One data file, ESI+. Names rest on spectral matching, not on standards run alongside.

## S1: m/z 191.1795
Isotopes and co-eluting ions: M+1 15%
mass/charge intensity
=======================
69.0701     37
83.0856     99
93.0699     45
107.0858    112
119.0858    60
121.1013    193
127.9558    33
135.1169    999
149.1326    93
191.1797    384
The ion is C14H23+. Confidence 1.00. RT 812 s. Energy setting: 32.
Annotated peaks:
83.0856 C6H11+
93.0699 C7H9+ (C7H14 lost)
107.0858 C8H11+ (C6H12 lost)
119.0858 C9H11+ (C5H12 lost)
121.1013 C9H13+ (C5H10 lost)
135.1169 C10H15+ (C4H8 lost)
149.1326 C11H17+ (C3H6 lost)
191.1797 C14H23+ (precursor)

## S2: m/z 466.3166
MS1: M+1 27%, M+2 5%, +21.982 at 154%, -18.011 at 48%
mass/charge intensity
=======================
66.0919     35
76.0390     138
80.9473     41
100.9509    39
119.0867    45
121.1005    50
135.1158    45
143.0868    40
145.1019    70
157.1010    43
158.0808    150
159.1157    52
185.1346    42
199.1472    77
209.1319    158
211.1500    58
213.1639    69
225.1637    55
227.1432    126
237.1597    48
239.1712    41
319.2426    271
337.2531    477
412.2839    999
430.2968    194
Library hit: glycocholic acid; C26H43NO6; [M+H]+; CC(CCC(=O)NCC(=O)O)C1CCC2C3C(O)CC4CC(O)CCC4(C)C3CC(O)C12C. Class: Lipids and lipid-like molecules / Steroids and steroid derivatives. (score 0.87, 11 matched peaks). RT 803 s. Energy setting: 32.
Annotated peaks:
76.0390 C2H6NO2+
158.0808 C7H12NO3+ (*C(C)CCC(=O)NCC(=O)O)
209.1319 C16H17+
213.1639 C16H21+
227.1432 C16H19O+
319.2426 C24H31+
337.2531 C24H33O+
412.2839 C26H38NO3+ (3 H2O lost)
430.2968 C26H40NO4+ (2 H2O lost)

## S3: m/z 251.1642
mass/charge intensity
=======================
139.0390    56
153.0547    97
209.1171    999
Likely formula C15H22O3 ([M+H]+, ion C15H23O3+). Confidence 0.97. RT 799 s. Energy setting: 32.
Annotated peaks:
139.0390 C7H7O3+
153.0547 C8H9O3+ (C7H14 lost)
209.1171 C12H17O3+ (C3H6 lost)

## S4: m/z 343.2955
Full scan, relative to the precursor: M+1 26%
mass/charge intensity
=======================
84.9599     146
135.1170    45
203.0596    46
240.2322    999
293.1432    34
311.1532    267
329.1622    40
The ion is C19H39N2O3+. Likely class: Carboxylic acids and derivatives. Confidence 0.99. RT 811 s. Energy setting: 32.
Annotated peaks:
135.1170 C10H15+
240.2322 C15H30NO+

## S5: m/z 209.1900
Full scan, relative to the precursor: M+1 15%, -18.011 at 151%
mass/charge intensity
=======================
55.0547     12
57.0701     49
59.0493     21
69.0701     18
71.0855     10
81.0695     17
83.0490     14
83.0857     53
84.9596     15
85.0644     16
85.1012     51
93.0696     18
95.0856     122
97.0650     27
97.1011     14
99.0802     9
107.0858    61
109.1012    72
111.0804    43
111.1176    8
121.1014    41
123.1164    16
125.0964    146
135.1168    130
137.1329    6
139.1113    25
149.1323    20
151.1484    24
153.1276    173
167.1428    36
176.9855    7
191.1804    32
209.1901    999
The ion is C14H25O+. Confidence 1.00. RT 812 s. Energy setting: 32.
Annotated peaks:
55.0547 C4H7+
57.0701 C4H9+
59.0493 C3H7O+
69.0701 C5H9+
71.0855 C5H11+
81.0695 C6H9+
83.0490 C5H7O+
83.0857 C6H11+
85.0644 C5H9O+
85.1012 C6H13+
93.0696 C7H9+
95.0856 C7H11+
97.0650 C6H9O+
97.1011 C7H13+
99.0802 C6H11O+
107.0858 C8H11+
109.1012 C8H13+
111.0804 C7H11O+ (C7H14 lost)
111.1176 C8H15+ (C6H10O lost)
121.1014 C9H13+ (C5H12O lost)
123.1164 C9H15+ (C5H10O lost)
125.0964 C8H13O+ (C6H12 lost)
135.1168 C10H15+ (C4H10O lost)
139.1113 C9H15O+ (C5H10 lost)
149.1323 C11H17+ (C3H8O lost)
151.1484 C11H19+ (C3H6O lost)
153.1276 C10H17O+ (C4H8 lost)
167.1428 C11H19O+ (C3H6 lost)
191.1804 C14H23+ (H2O lost)
209.1901 C14H25O+ (precursor)

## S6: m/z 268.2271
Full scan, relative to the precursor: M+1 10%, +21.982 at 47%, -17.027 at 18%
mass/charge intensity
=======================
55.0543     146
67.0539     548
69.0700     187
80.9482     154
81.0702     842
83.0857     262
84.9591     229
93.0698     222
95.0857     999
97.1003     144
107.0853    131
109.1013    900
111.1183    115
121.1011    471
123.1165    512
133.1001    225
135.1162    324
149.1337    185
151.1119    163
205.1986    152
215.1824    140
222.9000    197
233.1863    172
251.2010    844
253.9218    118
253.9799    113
The ion is C16H30NO2+. Confidence 0.97. RT 810 s. Energy setting: 32.
Annotated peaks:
55.0543 C4H7+
67.0539 C5H7+
69.0700 C5H9+
81.0702 C6H9+
83.0857 C6H11+
93.0698 C7H9+
95.0857 C7H11+
97.1003 C7H13+
107.0853 C8H11+
109.1013 C8H13+
121.1011 C9H13+
123.1165 C9H15+
135.1162 C10H15+
151.1119 C10H15O+
251.2010 C16H27O2+ (NH3 lost)

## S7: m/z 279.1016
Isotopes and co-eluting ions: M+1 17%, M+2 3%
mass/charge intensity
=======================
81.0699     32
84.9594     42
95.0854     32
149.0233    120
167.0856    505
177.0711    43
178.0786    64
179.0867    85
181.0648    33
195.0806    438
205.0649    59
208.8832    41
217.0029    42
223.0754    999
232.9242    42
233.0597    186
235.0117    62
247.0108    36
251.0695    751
Likely formula C18H14O3 ([M+H]+, ion C18H15O3+). Confidence 0.93. RT 811 s. Energy setting: 32.
Annotated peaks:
149.0233 C8H5O3+
167.0856 C13H11+
195.0806 C14H11O+ (C4H4O2 lost)
205.0649 C15H9O+ (C3H6O2 lost)
223.0754 C15H11O2+ (C3H4O lost)
233.0597 C16H9O2+ (C2H6O lost)
251.0695 C16H11O3+ (C2H4 lost)
Candidates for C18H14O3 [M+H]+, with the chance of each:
2-ethoxy-3-phenylnaphthalene-1,4-dione, CCOC1=C(c2ccccc2)C(=O)c2ccccc2C1=O (0.34)
2-ethoxy-6-phenylnaphthalene-1,4-dione, CCOC1=CC(=O)c2cc(-c3ccccc3)ccc2C1=O (0.12)
2-(4-ethoxyphenyl)naphthalene-1,4-dione, CCOc1ccc(C2=CC(=O)c3ccccc3C2=O)cc1 (0.05)
2-ethoxy-5-phenylnaphthalene-1,4-dione, CCOC1=CC(=O)c2c(cccc2-c2ccccc2)C1=O (0.03)
something else (0.46)

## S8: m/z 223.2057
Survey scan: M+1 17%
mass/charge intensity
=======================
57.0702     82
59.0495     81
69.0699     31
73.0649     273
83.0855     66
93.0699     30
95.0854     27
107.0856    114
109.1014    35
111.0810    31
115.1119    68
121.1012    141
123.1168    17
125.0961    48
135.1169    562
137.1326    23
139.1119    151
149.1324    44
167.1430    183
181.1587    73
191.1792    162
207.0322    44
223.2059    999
The ion is C15H27O+. Confidence 1.00. RT 812 s. Energy setting: 32.
Annotated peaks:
57.0702 C4H9+
59.0495 C3H7O+
69.0699 C5H9+
73.0649 C4H9O+
83.0855 C6H11+
93.0699 C7H9+
95.0854 C7H11+
107.0856 C8H11+
109.1014 C8H13+
111.0810 C7H11O+
115.1119 C7H15O+
121.1012 C9H13+
125.0961 C8H13O+ (C7H14 lost)
135.1169 C10H15+ (C5H12O lost)
137.1326 C10H17+ (C5H10O lost)
139.1119 C9H15O+ (C6H12 lost)
149.1324 C11H17+ (C4H10O lost)
167.1430 C11H19O+ (C4H8 lost)
181.1587 C12H21O+ (C3H6 lost)
191.1792 C14H23+ (CH4O lost)
223.2059 C15H27O+ (precursor)

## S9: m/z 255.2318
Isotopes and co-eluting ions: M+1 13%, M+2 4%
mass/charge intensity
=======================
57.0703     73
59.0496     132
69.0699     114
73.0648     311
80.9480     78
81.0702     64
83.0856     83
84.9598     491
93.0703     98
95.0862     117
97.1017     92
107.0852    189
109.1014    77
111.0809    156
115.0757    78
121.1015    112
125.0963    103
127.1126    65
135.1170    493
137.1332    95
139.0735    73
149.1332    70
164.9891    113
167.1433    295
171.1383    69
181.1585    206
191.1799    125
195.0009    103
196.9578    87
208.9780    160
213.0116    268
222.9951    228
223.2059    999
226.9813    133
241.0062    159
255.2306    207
The ion is C16H31O2+. Confidence 1.00. RT 813 s. Energy setting: 32.
Annotated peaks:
57.0703 C4H9+
59.0496 C3H7O+
69.0699 C5H9+
73.0648 C4H9O+
81.0702 C6H9+
83.0856 C6H11+
93.0703 C7H9+
95.0862 C7H11+
97.1017 C7H13+
107.0852 C8H11+
109.1014 C8H13+
111.0809 C7H11O+
115.0757 C6H11O2+
121.1015 C9H13+
125.0963 C8H13O+
127.1126 C8H15O+
135.1170 C10H15+
137.1332 C10H17+
167.1433 C11H19O+ (C5H12O lost)
171.1383 C10H19O2+ (C6H12 lost)
181.1585 C12H21O+ (C4H10O lost)
191.1799 C14H23+ (C2H8O2 lost)
223.2059 C15H27O+ (CH4O lost)
255.2306 C16H31O2+ (precursor)

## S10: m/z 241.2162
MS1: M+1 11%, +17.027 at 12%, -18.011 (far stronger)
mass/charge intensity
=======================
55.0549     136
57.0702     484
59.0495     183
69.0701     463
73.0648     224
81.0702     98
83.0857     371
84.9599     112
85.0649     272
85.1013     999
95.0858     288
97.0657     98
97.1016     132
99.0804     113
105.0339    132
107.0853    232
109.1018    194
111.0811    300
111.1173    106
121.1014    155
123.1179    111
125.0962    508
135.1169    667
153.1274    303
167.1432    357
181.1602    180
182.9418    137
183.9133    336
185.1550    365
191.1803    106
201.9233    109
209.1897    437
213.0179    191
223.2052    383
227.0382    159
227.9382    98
Likely formula C15H28O2 ([M+H]+, ion C15H29O2+). Confidence 0.91. RT 812 s. Energy setting: 32.
Annotated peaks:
55.0549 C4H7+
57.0702 C4H9+
59.0495 C3H7O+
69.0701 C5H9+
73.0648 C4H9O+
81.0702 C6H9+
83.0857 C6H11+
85.0649 C5H9O+
85.1013 C6H13+
95.0858 C7H11+
97.0657 C6H9O+
97.1016 C7H13+
99.0804 C6H11O+
107.0853 C8H11+
109.1018 C8H13+
111.0811 C7H11O+
111.1173 C8H15+
121.1014 C9H13+
123.1179 C9H15+
125.0962 C8H13O+
153.1274 C10H17O+ (C5H12O lost)
167.1432 C11H19O+ (C4H10O lost)
191.1803 C14H23+ (CH6O2 lost)
209.1897 C14H25O+ (CH4O lost)
223.2052 C15H27O+ (H2O lost)

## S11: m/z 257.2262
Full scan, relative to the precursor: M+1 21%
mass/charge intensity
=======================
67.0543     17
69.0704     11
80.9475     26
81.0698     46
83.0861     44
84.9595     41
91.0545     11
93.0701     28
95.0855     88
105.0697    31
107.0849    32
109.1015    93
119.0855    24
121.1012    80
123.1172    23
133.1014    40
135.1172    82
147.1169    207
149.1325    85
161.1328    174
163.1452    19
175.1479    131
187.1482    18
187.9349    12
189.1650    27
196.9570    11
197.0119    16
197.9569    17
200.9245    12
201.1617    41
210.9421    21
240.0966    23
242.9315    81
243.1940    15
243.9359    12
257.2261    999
The ion is C19H29+. Confidence 1.00. RT 808 s. Energy setting: 32.
Annotated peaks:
67.0543 C5H7+
69.0704 C5H9+
81.0698 C6H9+
83.0861 C6H11+
91.0545 C7H7+
93.0701 C7H9+
95.0855 C7H11+
105.0697 C8H9+
107.0849 C8H11+
109.1015 C8H13+
119.0855 C9H11+
121.1012 C9H13+
123.1172 C9H15+
133.1014 C10H13+
135.1172 C10H15+
147.1169 C11H15+
149.1325 C11H17+
161.1328 C12H17+ (C7H12 lost)
175.1479 C13H19+ (C6H10 lost)
187.1482 C14H19+ (C5H10 lost)
257.2261 C19H29+ (precursor)
Candidates, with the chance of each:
Androstane-3,17-diol, CC12CCC3C(CCC4CC(O)CCC43C)C1CCC2O as [M+H-2H2O]+ (0.08)
CC12CCCC1C1CC=C3CC(O)CCC3(C)C1CC2 as [M+H-H2O]+ (0.08)
CC12CCCC=C1CCC1C2CCC2(C)C(O)CCC12 as [M+H-H2O]+ (0.08)
something else (0.76)

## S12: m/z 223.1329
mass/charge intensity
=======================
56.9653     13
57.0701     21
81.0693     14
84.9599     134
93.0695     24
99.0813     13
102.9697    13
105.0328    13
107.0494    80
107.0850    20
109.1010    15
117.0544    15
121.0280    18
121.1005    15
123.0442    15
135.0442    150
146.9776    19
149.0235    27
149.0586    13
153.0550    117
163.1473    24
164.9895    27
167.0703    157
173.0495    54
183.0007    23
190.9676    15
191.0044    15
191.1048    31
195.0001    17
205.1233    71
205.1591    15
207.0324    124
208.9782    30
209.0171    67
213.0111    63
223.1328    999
The ion is C13H19O3+. Confidence 0.98. RT 801 s. Energy setting: 32.
Annotated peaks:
57.0701 C4H9+
81.0693 C6H9+
93.0695 C7H9+
99.0813 C6H11O+
105.0328 C7H5O+
107.0494 C7H7O+
107.0850 C8H11+
109.1010 C8H13+
117.0544 C5H9O3+
121.0280 C7H5O2+
121.1005 C9H13+
123.0442 C7H7O2+
135.0442 C8H7O2+ (C5H12O lost)
153.0550 C8H9O3+ (C5H10 lost)
167.0703 C9H11O3+ (C4H8 lost)
205.1233 C13H17O2+ (H2O lost)
223.1328 C13H19O3+ (precursor)

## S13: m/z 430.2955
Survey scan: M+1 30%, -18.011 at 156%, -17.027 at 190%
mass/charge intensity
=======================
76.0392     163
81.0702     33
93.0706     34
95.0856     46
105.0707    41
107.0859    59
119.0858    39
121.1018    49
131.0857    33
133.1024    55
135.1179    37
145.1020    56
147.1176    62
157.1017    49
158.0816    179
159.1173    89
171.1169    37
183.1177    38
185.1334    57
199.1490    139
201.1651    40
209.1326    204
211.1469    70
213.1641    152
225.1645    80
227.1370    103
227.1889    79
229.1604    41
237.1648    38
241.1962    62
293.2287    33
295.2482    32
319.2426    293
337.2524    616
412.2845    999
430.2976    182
The ion is C26H40NO4+. Likely class: Steroids and steroid derivatives. Confidence 1.00. RT 802 s. Energy setting: 32.
Annotated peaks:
76.0392 C2H6NO2+
95.0856 C7H11+
105.0707 C8H9+
107.0859 C8H11+
121.1018 C9H13+
145.1020 C11H13+
147.1176 C11H15+
157.1017 C12H13+
158.0816 C7H12NO3+
159.1173 C12H15+
185.1334 C14H17+
199.1490 C15H19+
209.1326 C16H17+
213.1641 C16H21+
225.1645 C17H21+
241.1962 C18H25+
319.2426 C24H31+
337.2524 C24H33O+ (C2H7NO3 lost)
412.2845 C26H38NO3+ (H2O lost)
430.2976 C26H40NO4+ (precursor)

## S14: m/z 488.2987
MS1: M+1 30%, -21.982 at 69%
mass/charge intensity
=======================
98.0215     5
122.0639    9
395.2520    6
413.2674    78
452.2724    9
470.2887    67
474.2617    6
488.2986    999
Putatively glycocholic acid (C26H43NO6, [M+Na]+): CC(CCC(=O)NCC(=O)O)C1CCC2C3C(O)CC4CC(O)CCC4(C)C3CC(O)C12C. Belongs to Steroids and steroid derivatives. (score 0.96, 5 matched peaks). RT 802 s. Energy setting: 32.
Annotated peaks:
98.0215 C2H5NNaO2+
413.2674 C24H38NaO4+ (C2H5NO2 lost)
470.2887 C26H41NNaO5+ (H2O lost)
488.2986 C26H43NNaO6+ (precursor)

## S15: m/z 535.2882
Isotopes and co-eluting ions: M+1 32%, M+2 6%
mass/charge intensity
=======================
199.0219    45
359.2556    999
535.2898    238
Likely formula C27H44O9 ([M+Na]+, ion C27H44NaO9+). Likely class: Steroids and steroid derivatives. Confidence 0.97. RT 808 s. Energy setting: 32.
Annotated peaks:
199.0219 C6H8NaO6+
359.2556 C21H36NaO3+
535.2898 C27H44NaO9+ (precursor)
Candidates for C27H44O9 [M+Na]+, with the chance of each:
Pregnanetriol 3a-O-b-glucuronide, CC(O)C1(O)CCC2C3CCC4CC(OC5OC(C(=O)O)C(O)C(O)C5O)CCC4(C)C3CCC21C (0.09)
CC(O)C1CCC2C3CC(O)C4CC(OC5OC(C(=O)O)C(O)C(O)C5O)CCC4(C)C3CCC12C (0.04)
something else (0.87)

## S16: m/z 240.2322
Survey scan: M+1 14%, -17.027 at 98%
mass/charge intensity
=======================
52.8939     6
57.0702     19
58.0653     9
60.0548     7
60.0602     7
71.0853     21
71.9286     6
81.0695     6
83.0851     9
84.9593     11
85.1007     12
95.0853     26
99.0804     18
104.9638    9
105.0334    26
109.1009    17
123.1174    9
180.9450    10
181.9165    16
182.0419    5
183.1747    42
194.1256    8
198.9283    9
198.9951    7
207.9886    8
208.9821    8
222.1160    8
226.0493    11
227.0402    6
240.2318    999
The ion is C15H30NO+. Confidence 0.93. RT 811 s. Energy setting: 32.
Annotated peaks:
57.0702 C4H9+
58.0653 C3H8N+
71.0853 C5H11+
81.0695 C6H9+
83.0851 C6H11+
85.1007 C6H13+
95.0853 C7H11+
99.0804 C6H11O+
109.1009 C8H13+
123.1174 C9H15+
183.1747 C12H23O+ (C3H7N lost)
240.2318 C15H30NO+ (precursor)
Candidates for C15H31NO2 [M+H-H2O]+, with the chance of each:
Lauric isopropanolamide, CCCCCCCCCCCC(=O)NCC(C)O (0.07)
N-(hydroxymethyl)tetradecanamide, CCCCCCCCCCCCCC(=O)NCO (0.05)
something else (0.88)

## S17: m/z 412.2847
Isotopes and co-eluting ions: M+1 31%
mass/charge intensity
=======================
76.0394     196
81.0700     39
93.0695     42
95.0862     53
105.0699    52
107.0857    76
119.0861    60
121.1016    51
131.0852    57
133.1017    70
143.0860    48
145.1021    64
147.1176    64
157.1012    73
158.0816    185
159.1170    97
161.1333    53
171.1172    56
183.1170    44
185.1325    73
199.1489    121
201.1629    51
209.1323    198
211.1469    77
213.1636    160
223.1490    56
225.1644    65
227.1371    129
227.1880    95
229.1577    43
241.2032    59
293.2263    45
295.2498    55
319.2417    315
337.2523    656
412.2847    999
The ion is C26H38NO3+. Likely class: Steroids and steroid derivatives. Possibly formed in the source. Confidence 0.99. May be an in-source fragment of S13. RT 803 s. Energy setting: 32.
Annotated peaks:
76.0394 C2H6NO2+
81.0700 C6H9+
93.0695 C7H9+
95.0862 C7H11+
105.0699 C8H9+
107.0857 C8H11+
119.0861 C9H11+
121.1016 C9H13+
131.0852 C10H11+
133.1017 C10H13+
143.0860 C11H11+
145.1021 C11H13+
147.1176 C11H15+
157.1012 C12H13+
158.0816 C7H12NO3+
159.1170 C12H15+
161.1333 C12H17+
171.1172 C13H15+
183.1170 C14H15+
185.1325 C14H17+
199.1489 C15H19+
209.1323 C16H17+
213.1636 C16H21+
223.1490 C17H19+
225.1644 C17H21+
293.2263 C22H29+
319.2417 C24H31+ (C2H7NO3 lost)
337.2523 C24H33O+ (C2H5NO2 lost)
412.2847 C26H38NO3+ (precursor)

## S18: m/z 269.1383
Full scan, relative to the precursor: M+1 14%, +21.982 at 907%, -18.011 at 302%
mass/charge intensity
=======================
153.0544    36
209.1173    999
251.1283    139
Likely formula C14H20O5 ([M+H]+, ion C14H21O5+). Confidence 0.95. RT 800 s. Energy setting: 32.
Annotated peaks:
209.1173 C12H17O3+ (C2H4O2 lost)
251.1283 C14H19O4+ (H2O lost)

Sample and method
Source: Homo sapiens
Acquired on: Thermo Q Exactive HF-X Orbitrap
Study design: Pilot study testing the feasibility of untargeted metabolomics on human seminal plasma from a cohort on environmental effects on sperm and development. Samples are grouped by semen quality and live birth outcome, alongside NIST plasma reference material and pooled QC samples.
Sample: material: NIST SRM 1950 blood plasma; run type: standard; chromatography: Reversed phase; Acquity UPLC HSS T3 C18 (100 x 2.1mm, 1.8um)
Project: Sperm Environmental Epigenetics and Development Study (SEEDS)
